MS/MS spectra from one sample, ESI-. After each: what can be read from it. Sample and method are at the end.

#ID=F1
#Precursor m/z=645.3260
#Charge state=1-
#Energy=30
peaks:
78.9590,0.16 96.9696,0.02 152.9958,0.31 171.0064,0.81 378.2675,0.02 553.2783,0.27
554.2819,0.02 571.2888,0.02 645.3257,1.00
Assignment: Formula only (level 4): C28H55O14P, [M-H]-. Retention time: 5.1 min.
Assigned peaks: m/z 645.3257 C28H54O14P- precursor; m/z 553.2783 C25H46O11P- (C3H8O3 lost); m/z 171.0064 C3H8O6P-; m/z 152.9958 C3H6O5P-; m/z 78.9590 O3P-

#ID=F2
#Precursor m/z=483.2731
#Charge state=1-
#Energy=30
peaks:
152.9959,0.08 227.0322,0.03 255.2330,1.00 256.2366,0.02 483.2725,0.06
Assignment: LPG 16:0, C22H45O9P, [M-H]-; lysophosphatidylglycerol by its class-specific fragments. Retention time: 5.0 min.
Assigned peaks: m/z 483.2725 C22H44O9P- precursor; m/z 255.2330 C16H31O2-; m/z 152.9959 C3H6O5P-

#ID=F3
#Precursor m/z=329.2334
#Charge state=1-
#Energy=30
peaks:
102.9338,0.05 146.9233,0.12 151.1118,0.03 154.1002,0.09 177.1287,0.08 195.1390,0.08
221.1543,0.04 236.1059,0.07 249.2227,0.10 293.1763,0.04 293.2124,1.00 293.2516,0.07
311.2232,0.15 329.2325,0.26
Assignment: Likely formula C18H34O5 ([M-H]-, ion C18H33O5-). Likely class: Fatty Acyls. (p = 0.98). Retention time: 5.1 min.
Assigned peaks: m/z 329.2325 C18H33O5- precursor; m/z 311.2232 C18H31O4- (H2O lost); m/z 293.2124 C18H29O3- (2 H2O lost); m/z 249.2227 C17H29O- (CH4O4 lost); m/z 195.1390 C12H19O2-; m/z 177.1287 C12H17O-

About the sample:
Organism: Lacticaseibacillus casei
MS platform: Thermo Orbitrap Exploris 120
Time: 2 hours
Dose: 1.5 mM
Material: bacterial cells
Genotype: evolved strain
Method: negative ion mode, reversed phase
Treatment: hydrogen peroxide oxidative stress
Medium: MRS
Title: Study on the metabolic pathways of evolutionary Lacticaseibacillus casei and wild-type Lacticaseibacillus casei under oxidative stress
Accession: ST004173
